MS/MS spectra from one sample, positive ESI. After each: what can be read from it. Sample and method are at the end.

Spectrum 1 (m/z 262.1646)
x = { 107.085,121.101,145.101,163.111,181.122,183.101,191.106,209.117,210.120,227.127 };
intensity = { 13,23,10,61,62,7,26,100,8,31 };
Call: Ion C12H24NO5+, likely [M+NH4]+ of C12H20O5; structure open. Retention time: 8.2 min.
Chance of each structure for C12H20O5 [M+NH4]+: 4-Oxododecanedioic acid, O=C(O)CCCCCCCC(=O)CCC(=O)O, p=0.30; 6-Oxododecanedioic acid, O=C(O)CCCCCC(=O)CCCCC(=O)O, p=0.04; not listed, p=0.66
Annotated peaks: 107.085: C8H11+; 121.101: C9H13+; 145.101: C11H13+; 163.111: C11H15O+ loss of CH9NO4; 181.122: C11H17O2+ loss of CH7NO3; 183.101: C10H15O3+ loss of C2H9NO2; 191.106: C12H15O2+ loss of H9NO3; 209.117: C12H17O3+ loss of 2 H2O + NH3; 227.127: C12H19O4+ loss of H2O + NH3

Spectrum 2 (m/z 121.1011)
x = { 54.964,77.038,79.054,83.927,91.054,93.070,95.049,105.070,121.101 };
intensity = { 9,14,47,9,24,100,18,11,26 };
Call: The ion is C9H13+. Retention time: 8.2 min.
Chance of each structure for C9H14O [M+H-H2O]+: 2-methylocta-3,5,7-trien-2-ol, C=CC=CC=CC(C)(C)O, p=0.06; nona-3,5,7-trien-2-ol, CC=CC=CC=CC(C)O, p=0.06; 2,6-dimethylhept-5-en-3-yn-2-ol, CC(C)=CC#CC(C)(C)O, p=0.04; not listed, p=0.84
Annotated peaks: 77.038: C6H5+ loss of C3H8; 79.054: C6H7+ loss of C3H6; 91.054: C7H7+ loss of C2H6; 93.070: C7H9+ loss of C2H4; 105.070: C8H9+ loss of CH4; 121.101: C9H13+ (precursor)

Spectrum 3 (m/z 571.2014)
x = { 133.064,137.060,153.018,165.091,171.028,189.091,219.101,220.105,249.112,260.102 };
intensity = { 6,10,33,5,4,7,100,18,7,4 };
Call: The ion is C26H35O14+. Retention time: 8.3 min.
Annotated peaks: 133.064: C9H9O+; 137.060: C8H9O2+; 153.018: C7H5O4+; 165.091: C10H13O2+; 171.028: C7H7O5+; 189.091: C12H13O2+; 219.101: C13H15O3+; 249.112: C14H17O4+

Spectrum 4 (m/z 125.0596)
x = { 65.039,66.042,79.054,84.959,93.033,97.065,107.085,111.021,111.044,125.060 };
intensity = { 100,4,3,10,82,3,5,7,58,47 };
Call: The ion is C7H9O2+. Possibly formed in the source. Retention time: 8.3 min.
Annotated peaks: 65.039: C5H5+ loss of C2H4O2; 93.033: C6H5O+ loss of CH4O; 111.044: C6H7O2+ loss of CH2; 125.060: C7H9O2+ (precursor)

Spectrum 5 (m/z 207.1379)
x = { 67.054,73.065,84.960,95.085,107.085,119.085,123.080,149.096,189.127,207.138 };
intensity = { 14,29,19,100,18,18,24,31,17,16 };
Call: The ion is C13H19O2+. Retention time: 8.3 min.
Annotated peaks: 67.054: C5H7+; 73.065: C4H9O+; 95.085: C7H11+; 107.085: C8H11+; 119.085: C9H11+ loss of C4H8O2; 123.080: C8H11O+ loss of C5H8O; 149.096: C10H13O+ loss of C3H6O; 189.127: C13H17O+ loss of H2O; 207.138: C13H19O2+ (precursor)

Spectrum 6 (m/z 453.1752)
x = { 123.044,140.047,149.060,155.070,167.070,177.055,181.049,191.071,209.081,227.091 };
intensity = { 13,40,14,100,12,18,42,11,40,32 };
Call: The ion is C22H29O10+. Likely class: Organooxygen compounds. Retention time: 8.3 min.
Annotated peaks: 123.044: C7H7O2+; 140.047: C7H8O3+•; 149.060: C9H9O2+; 155.070: C8H11O3+; 167.070: C9H11O3+; 177.055: C10H9O3+; 181.049: C9H9O4+; 191.071: C11H11O3+; 209.081: C11H13O4+; 227.091: C11H15O5+

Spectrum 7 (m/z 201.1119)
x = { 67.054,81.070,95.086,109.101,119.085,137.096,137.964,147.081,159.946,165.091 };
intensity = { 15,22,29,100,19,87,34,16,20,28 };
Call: The ion is C10H17O4+. Retention time: 8.3 min.
Annotated peaks: 67.054: C5H7+; 81.070: C6H9+; 95.086: C7H11+; 109.101: C8H13+ loss of C2H4O4; 119.085: C9H11+ loss of CH6O4; 137.096: C9H13O+ loss of CH2O2 + H2O; 147.081: C10H11O+ loss of 3 H2O; 165.091: C10H13O2+ loss of 2 H2O

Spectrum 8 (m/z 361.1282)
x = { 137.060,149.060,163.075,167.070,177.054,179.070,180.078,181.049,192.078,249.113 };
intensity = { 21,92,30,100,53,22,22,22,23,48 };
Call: Ion C19H21O7+, likely [M+H]+ of C19H20O7; structure open. Retention time: 8.3 min.
Annotated peaks: 137.060: C8H9O2+; 149.060: C9H9O2+; 163.075: C10H11O2+; 167.070: C9H11O3+; 177.054: C10H9O3+; 179.070: C10H11O3+; 180.078: C10H12O3+•; 181.049: C9H9O4+; 192.078: C11H12O3+•; 249.113: C14H17O4+

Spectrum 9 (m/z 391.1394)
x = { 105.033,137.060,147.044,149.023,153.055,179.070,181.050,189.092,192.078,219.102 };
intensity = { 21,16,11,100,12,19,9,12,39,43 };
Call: Ion C20H23O8+, likely [M+H]+ of C20H22O8; structure open. Retention time: 8.3 min.
Annotated peaks: 105.033: C7H5O+; 137.060: C8H9O2+; 147.044: C9H7O2+; 149.023: C8H5O3+; 153.055: C8H9O3+; 179.070: C10H11O3+; 181.050: C9H9O4+; 192.078: C11H12O3+•; 219.102: C13H15O3+

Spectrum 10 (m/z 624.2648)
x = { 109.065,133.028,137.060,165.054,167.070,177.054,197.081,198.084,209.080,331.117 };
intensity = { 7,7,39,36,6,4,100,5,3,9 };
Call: Ion C30H42NO13+, likely [M+NH4]+ of C30H38O13; structure open. Likely class: Dibenzylbutane lignans. Retention time: 8.4 min.
Annotated peaks: 109.065: C7H9O+; 133.028: C8H5O2+; 137.060: C8H9O2+; 165.054: C9H9O3+; 167.070: C9H11O3+; 197.081: C10H13O4+; 331.117: C18H19O6+

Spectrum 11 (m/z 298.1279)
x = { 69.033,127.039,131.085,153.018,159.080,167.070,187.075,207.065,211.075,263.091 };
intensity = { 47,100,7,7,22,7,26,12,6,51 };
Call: The ion is C14H20NO6+. Retention time: 8.4 min.
Annotated peaks: 69.033: C4H5O+; 127.039: C6H7O3+; 131.085: C10H11+; 153.018: C7H5O4+; 159.080: C11H11O+; 167.070: C9H11O3+; 187.075: C12H11O2+; 207.065: C11H11O4+ loss of C3H9NO2; 263.091: C14H15O5+ loss of H2O + NH3

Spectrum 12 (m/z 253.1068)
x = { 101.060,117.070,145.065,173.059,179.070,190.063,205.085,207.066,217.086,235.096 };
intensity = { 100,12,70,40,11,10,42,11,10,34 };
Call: Ion C13H17O5+, likely [M+H]+ of C13H16O5; structure open. Retention time: 8.4 min.
Annotated peaks: 101.060: C5H9O2+; 117.070: C9H9+; 145.065: C10H9O+; 173.059: C11H9O2+ loss of C2H8O3; 179.070: C10H11O3+ loss of C3H6O2; 190.063: C11H10O3+•; 205.085: C12H13O3+ loss of CH4O2; 207.066: C11H11O4+ loss of C2H6O; 217.086: C13H13O3+ loss of 2 H2O; 235.096: C13H15O4+ loss of H2O

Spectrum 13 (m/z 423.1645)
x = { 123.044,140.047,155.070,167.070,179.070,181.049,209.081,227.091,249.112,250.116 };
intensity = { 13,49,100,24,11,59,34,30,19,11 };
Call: Ion C21H27O9+, likely [M+H]+ of C21H26O9; structure open. Retention time: 8.4 min.
Chance of each structure for C21H26O9 [M+H]+: COc1cc(C(O)C(CO)Oc2c(OC)cc(C(=O)CCO)cc2OC)ccc1O, p=0.34; not listed, p=0.66
Annotated peaks: 123.044: C7H7O2+; 140.047: C7H8O3+•; 155.070: C8H11O3+; 167.070: C9H11O3+; 179.070: C10H11O3+; 181.049: C9H9O4+; 209.081: C11H13O4+; 227.091: C11H15O5+; 249.112: C14H17O4+

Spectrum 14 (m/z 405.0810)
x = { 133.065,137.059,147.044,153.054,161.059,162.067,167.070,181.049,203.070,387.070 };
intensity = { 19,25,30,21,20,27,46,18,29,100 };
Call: The ion is C19H17O10+. Retention time: 8.5 min.
Annotated peaks: 133.065: C9H9O+; 137.059: C8H9O2+; 147.044: C9H7O2+; 153.054: C8H9O3+; 161.059: C10H9O2+; 162.067: C10H10O2+•; 167.070: C9H11O3+; 181.049: C9H9O4+; 203.070: C12H11O3+; 387.070: C19H15O9+ loss of H2O

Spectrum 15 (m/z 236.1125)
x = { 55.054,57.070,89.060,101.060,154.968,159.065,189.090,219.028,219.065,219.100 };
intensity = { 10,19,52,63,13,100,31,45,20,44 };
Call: The ion is C9H18NO6+. Retention time: 8.5 min.
Chance of each structure for C9H14O6 [M+NH4]+: triacetin, CC(=O)OCC(COC(C)=O)OC(C)=O, p=0.30; 3,3-diacetyloxypropyl acetate, CC(=O)OCCC(OC(C)=O)OC(C)=O, p=0.03; not listed, p=0.67
Annotated peaks: 55.054: C4H7+; 57.070: C4H9+; 89.060: C4H9O2+; 101.060: C5H9O2+; 159.065: C7H11O4+ loss of C2H7NO2

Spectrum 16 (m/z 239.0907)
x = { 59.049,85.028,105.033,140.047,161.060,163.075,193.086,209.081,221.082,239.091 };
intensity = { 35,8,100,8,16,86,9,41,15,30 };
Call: Ion formula probably C12H15O5+. Retention time: 8.5 min.
Annotated peaks: 59.049: C3H7O+; 85.028: C4H5O2+; 105.033: C7H5O+; 161.060: C10H9O2+ loss of C2H6O3; 163.075: C10H11O2+ loss of C2H4O3; 193.086: C11H13O3+ loss of CH2O2; 209.081: C11H13O4+ loss of CH2O; 221.082: C12H13O4+ loss of H2O; 239.091: C12H15O5+ (precursor)

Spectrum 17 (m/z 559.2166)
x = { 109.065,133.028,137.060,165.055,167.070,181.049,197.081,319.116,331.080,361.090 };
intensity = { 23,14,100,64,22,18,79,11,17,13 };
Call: The ion is C29H35O11+. Retention time: 8.5 min.
Annotated peaks: 109.065: C7H9O+; 133.028: C8H5O2+; 137.060: C8H9O2+; 165.055: C9H9O3+; 167.070: C9H11O3+; 181.049: C9H9O4+; 197.081: C10H13O4+; 319.116: C17H19O6+; 331.080: C17H15O7+; 361.090: C18H17O8+

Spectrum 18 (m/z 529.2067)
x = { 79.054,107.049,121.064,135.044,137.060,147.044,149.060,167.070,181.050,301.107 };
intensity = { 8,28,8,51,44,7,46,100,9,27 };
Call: The ion is C28H33O10+. Retention time: 8.5 min.
Annotated peaks: 79.054: C6H7+; 107.049: C7H7O+; 121.064: C8H9O+; 135.044: C8H7O2+; 137.060: C8H9O2+; 147.044: C9H7O2+; 149.060: C9H9O2+; 167.070: C9H11O3+; 181.050: C9H9O4+; 301.107: C17H17O5+

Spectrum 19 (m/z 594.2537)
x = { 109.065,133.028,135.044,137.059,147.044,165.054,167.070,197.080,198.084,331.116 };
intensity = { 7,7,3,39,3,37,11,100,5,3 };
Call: Ion C29H40NO12+, likely [M+NH4]+ of C29H36O12; structure open. Likely class: Dibenzylbutane lignans. Retention time: 8.5 min.
Annotated peaks: 109.065: C7H9O+; 133.028: C8H5O2+; 137.059: C8H9O2+; 165.054: C9H9O3+; 167.070: C9H11O3+; 197.080: C10H13O4+

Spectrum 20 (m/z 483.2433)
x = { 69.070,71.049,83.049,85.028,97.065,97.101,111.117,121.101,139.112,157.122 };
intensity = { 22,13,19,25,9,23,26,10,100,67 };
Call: The ion is C21H39O12+. Likely class: Fatty Acyls. Retention time: 8.5 min.
Annotated peaks: 69.070: C5H9+; 71.049: C4H7O+; 83.049: C5H7O+; 85.028: C4H5O2+; 97.065: C6H9O+; 97.101: C7H13+; 111.117: C8H15+; 121.101: C9H13+; 139.112: C9H15O+; 157.122: C9H17O2+

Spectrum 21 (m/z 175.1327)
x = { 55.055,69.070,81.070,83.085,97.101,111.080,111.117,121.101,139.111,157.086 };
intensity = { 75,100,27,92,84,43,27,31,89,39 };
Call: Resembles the [M+H]+ spectrum of Allyl hexanoate (C=CCOC(=O)CCCCC, m/z 157.1223); the precursor differs by +H2O. Ion formula C9H19O3+. Suggests water added: a hydrated form, or a less dehydrated ion of the same compound. The scaffold is a hypothesis. Retention time: 8.6 min.
Annotated peaks: 55.055: C4H7+; 69.070: C5H9+; 81.070: C6H9+ loss of C3H10O3; 83.085: C6H11+ loss of C3H8O3; 97.101: C7H13+ loss of C2H6O3; 111.080: C7H11O+ loss of C2H8O2; 111.117: C8H15+ loss of CH2O2 + H2O; 121.101: C9H13+ loss of 3 H2O; 139.111: C9H15O+ loss of 2 H2O

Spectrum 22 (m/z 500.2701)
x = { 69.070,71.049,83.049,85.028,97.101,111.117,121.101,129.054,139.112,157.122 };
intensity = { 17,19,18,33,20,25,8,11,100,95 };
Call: Ion C21H42NO12+, likely [M+NH4]+ of C21H38O12; structure open. Retention time: 8.6 min.
Annotated peaks: 69.070: C5H9+; 71.049: C4H7O+; 83.049: C5H7O+; 85.028: C4H5O2+; 97.101: C7H13+; 111.117: C8H15+; 121.101: C9H13+; 129.054: C6H9O3+; 139.112: C9H15O+; 157.122: C9H17O2+

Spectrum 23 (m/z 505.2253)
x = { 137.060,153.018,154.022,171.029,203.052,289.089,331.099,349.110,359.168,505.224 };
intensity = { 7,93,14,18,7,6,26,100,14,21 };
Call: Ion C21H38NaO12+, likely [M+Na]+ of C21H38O12; structure open. Another ion of the same compound would help confirm this. Retention time: 8.6 min.
Annotated peaks: 137.060: C8H9O2+; 153.018: C7H5O4+; 171.029: C7H7O5+; 203.052: C6H12NaO6+; 289.089: C10H18NaO8+; 331.099: C12H20NaO9+; 349.110: C12H22NaO10+; 359.168: C15H28NaO8+; 505.224: C21H38NaO12+ (precursor)

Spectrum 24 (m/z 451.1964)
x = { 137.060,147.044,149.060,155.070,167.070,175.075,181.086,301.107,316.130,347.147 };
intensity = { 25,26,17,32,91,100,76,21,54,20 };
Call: Ion C23H31O9+, likely [M+H]+ of C23H30O9; structure open. Retention time: 8.6 min.
Annotated peaks: 137.060: C8H9O2+; 147.044: C9H7O2+; 149.060: C9H9O2+; 155.070: C8H11O3+; 167.070: C9H11O3+; 175.075: C11H11O2+; 181.086: C10H13O3+; 301.107: C17H17O5+; 316.130: C18H20O5+•

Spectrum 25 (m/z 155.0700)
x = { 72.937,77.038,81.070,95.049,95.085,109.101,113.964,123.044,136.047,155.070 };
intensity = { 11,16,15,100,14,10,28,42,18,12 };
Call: The ion is C8H11O3+. Possibly formed in the source. Co-elutes with scan 24, which gives this ion as a fragment: possibly formed in the source. Retention time: 8.6 min.
Annotated peaks: 77.038: C6H5+ loss of C2H6O3; 81.070: C6H9+ loss of C2H2O3; 95.049: C6H7O+ loss of C2H4O2; 123.044: C7H7O2+ loss of CH4O; 155.070: C8H11O3+ (precursor)

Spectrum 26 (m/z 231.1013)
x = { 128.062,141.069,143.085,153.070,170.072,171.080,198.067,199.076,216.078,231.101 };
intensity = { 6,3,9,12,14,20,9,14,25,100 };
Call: The ion is C14H15O3+. Retention time: 8.6 min.
Annotated peaks: 128.062: C10H8+•; 141.069: C11H9+ loss of C3H6O3; 143.085: C11H11+ loss of C3H4O3; 153.070: C12H9+ loss of C2H6O3; 170.072: C12H10O+•; 171.080: C12H11O+ loss of C2H4O2; 198.067: C13H10O2+•; 199.076: C13H11O2+ loss of CH4O; 216.078: C13H12O3+•; 231.101: C14H15O3+ (precursor)

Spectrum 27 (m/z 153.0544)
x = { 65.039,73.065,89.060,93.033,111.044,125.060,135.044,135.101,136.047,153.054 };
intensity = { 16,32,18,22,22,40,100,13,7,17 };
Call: Ion C8H9O3+, likely [M+H]+ of C8H8O3; structure open. Retention time: 8.7 min.
Annotated peaks: 65.039: C5H5+ loss of C3H4O3; 93.033: C6H5O+ loss of C2H4O2; 111.044: C6H7O2+ loss of C2H2O; 125.060: C7H9O2+ loss of CO; 135.044: C8H7O2+ loss of H2O; 153.054: C8H9O3+ (precursor)

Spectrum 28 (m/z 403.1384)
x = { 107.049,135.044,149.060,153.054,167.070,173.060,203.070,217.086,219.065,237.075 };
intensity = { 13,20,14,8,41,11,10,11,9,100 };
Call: Ion formula probably C21H23O8+. Retention time: 8.8 min.
Annotated peaks: 107.049: C7H7O+; 135.044: C8H7O2+; 149.060: C9H9O2+; 153.054: C8H9O3+; 167.070: C9H11O3+; 173.060: C11H9O2+; 203.070: C12H11O3+; 217.086: C13H13O3+; 219.065: C12H11O4+; 237.075: C12H13O5+

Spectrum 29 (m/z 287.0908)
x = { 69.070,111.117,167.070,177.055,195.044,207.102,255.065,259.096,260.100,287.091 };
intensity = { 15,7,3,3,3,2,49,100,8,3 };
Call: The ion is C16H15O5+. Retention time: 8.8 min.
Annotated peaks: 69.070: C5H9+; 255.065: C15H11O4+ loss of CH4O; 259.096: C15H15O4+ loss of CO; 287.091: C16H15O5+ (precursor)

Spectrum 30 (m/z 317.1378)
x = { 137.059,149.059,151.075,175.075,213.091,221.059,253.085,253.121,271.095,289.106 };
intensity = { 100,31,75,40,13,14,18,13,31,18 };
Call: The ion is C18H21O5+. Retention time: 8.9 min.
Annotated peaks: 137.059: C8H9O2+; 149.059: C9H9O2+; 151.075: C9H11O2+; 175.075: C11H11O2+; 213.091: C14H13O2+; 221.059: C15H9O2+ loss of C3H12O3; 253.085: C16H13O3+ loss of C2H8O2; 253.121: C17H17O2+ loss of CH2O2 + H2O; 271.095: C16H15O4+ loss of C2H6O; 289.106: C16H17O5+ loss of C2H4

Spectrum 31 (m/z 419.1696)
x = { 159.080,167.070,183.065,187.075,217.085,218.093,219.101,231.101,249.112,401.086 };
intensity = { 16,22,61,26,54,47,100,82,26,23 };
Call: Ion C22H27O8+, likely [M+H]+ of C22H26O8; structure open. Retention time: 8.9 min.
Chance of each structure for C22H26O8 [M+H]+: syringaresinol, COc1cc(C2OCC3C(c4cc(OC)c(O)c(OC)c4)OCC23)cc(OC)c1O, p=0.30; COc1cc2c(c(OC)c1O)C1c3c(cc(OC)c(O)c3OC)OCC(C2)C1CO, p=0.08; COc1cc2c(c(OC)c1O)OCC1Cc3cc(OC)c(O)c(OC)c3C2C1CO, p=0.04; not listed, p=0.58
Annotated peaks: 159.080: C11H11O+; 167.070: C9H11O3+; 183.065: C9H11O4+; 187.075: C12H11O2+; 217.085: C13H13O3+; 218.093: C13H14O3+•; 219.101: C13H15O3+; 231.101: C14H15O3+; 249.112: C14H17O4+

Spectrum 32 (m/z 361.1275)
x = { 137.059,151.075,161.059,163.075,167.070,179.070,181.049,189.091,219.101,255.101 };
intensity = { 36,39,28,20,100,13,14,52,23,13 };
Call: The ion is C19H21O7+. Retention time: 8.9 min.
Annotated peaks: 137.059: C8H9O2+; 151.075: C9H11O2+; 161.059: C10H9O2+; 163.075: C10H11O2+; 167.070: C9H11O3+; 179.070: C10H11O3+; 181.049: C9H9O4+; 189.091: C12H13O2+; 219.101: C13H15O3+; 255.101: C16H15O3+

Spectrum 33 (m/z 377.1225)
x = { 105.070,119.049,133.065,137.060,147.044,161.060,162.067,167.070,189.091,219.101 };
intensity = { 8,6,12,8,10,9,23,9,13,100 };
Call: Ion C19H21O8+, likely [M+H]+ of C19H20O8; structure open. Retention time: 9.0 min.
Chance of each structure: COC(=O)c1cc(OC)c2c(c1)OC(c1ccc(O)c(OC)c1)C(CO)O2 as [M+H]+, p=0.13; COc1cc(C(O)C(CO)Oc2c(OC)cc(C(=O)O)cc2OC)ccc1O as [M+H-H2O]+, p=0.04; not listed, p=0.83
Annotated peaks: 105.070: C8H9+; 119.049: C8H7O+; 133.065: C9H9O+; 137.060: C8H9O2+; 147.044: C9H7O2+; 161.060: C10H9O2+; 162.067: C10H10O2+•; 167.070: C9H11O3+; 189.091: C12H13O2+; 219.101: C13H15O3+

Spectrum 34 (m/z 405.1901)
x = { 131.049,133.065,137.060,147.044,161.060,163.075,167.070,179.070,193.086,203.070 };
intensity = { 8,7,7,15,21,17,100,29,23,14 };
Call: The ion is C22H29O7+. Retention time: 9.0 min.
Annotated peaks: 131.049: C9H7O+; 133.065: C9H9O+; 137.060: C8H9O2+; 147.044: C9H7O2+; 161.060: C10H9O2+; 163.075: C10H11O2+; 167.070: C9H11O3+; 179.070: C10H11O3+; 193.086: C11H13O3+; 203.070: C12H11O3+

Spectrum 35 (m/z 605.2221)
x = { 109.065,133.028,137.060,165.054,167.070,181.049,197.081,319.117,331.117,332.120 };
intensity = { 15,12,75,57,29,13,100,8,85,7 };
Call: Ion C30H37O13+, likely [M+H]+ of C30H36O13; structure open. Retention time: 9.0 min.
Annotated peaks: 109.065: C7H9O+; 133.028: C8H5O2+; 137.060: C8H9O2+; 165.054: C9H9O3+; 167.070: C9H11O3+; 181.049: C9H9O4+; 197.081: C10H13O4+; 319.117: C17H19O6+; 331.117: C18H19O6+

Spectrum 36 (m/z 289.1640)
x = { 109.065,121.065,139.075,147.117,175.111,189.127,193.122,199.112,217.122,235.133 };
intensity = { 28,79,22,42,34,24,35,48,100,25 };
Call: Ion C14H25O6+, likely [M+H]+ of C14H24O6; structure open. Retention time: 9.0 min.
Chance of each structure for C14H24O6 [M+H]+: 3,10-dihydroxy-4,9-dimethyldodec-6-enedioic acid, CC(CC=CCC(C)C(O)CC(=O)O)C(O)CC(=O)O, p=0.30; not listed, p=0.70
Annotated peaks: 109.065: C7H9O+; 121.065: C8H9O+; 139.075: C8H11O2+; 147.117: C11H15+; 175.111: C12H15O+; 189.127: C13H17O+; 193.122: C12H17O2+ loss of C2H8O4; 199.112: C14H15O+ loss of H10O5; 217.122: C14H17O2+ loss of H8O4; 235.133: C14H19O3+ loss of 3 H2O

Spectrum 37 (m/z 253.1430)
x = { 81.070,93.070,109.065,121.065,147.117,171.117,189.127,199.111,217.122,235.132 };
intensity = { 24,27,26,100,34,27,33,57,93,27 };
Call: The ion is C14H21O4+. Retention time: 9.0 min.
Annotated peaks: 81.070: C6H9+; 93.070: C7H9+; 109.065: C7H9O+; 121.065: C8H9O+; 147.117: C11H15+; 171.117: C13H15+ loss of CH6O4; 189.127: C13H17O+ loss of CH2O2 + H2O; 199.111: C14H15O+ loss of 3 H2O; 217.122: C14H17O2+ loss of 2 H2O; 235.132: C14H19O3+ loss of H2O

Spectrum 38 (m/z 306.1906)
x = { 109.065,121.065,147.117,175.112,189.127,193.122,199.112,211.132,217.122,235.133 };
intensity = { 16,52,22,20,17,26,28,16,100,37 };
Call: Ion C14H28NO6+, likely [M+NH4]+ of C14H24O6; structure open. Retention time: 9.0 min.
Chance of each structure for C14H24O6 [M+NH4]+: 3,10-dihydroxy-4,9-dimethyldodec-6-enedioic acid, CC(CC=CCC(C)C(O)CC(=O)O)C(O)CC(=O)O, p=0.29; not listed, p=0.71
Annotated peaks: 109.065: C7H9O+; 121.065: C8H9O+; 147.117: C11H15+; 175.112: C12H15O+; 189.127: C13H17O+; 193.122: C12H17O2+; 211.132: C12H19O3+ loss of C2H9NO3; 217.122: C14H17O2+ loss of H11NO4; 235.133: C14H19O3+ loss of H9NO3

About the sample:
Listed for the study as a whole: Aspergillaceae sp., Meruliaceae sp.
Mass spectrometer: Q Exactive Plus
Study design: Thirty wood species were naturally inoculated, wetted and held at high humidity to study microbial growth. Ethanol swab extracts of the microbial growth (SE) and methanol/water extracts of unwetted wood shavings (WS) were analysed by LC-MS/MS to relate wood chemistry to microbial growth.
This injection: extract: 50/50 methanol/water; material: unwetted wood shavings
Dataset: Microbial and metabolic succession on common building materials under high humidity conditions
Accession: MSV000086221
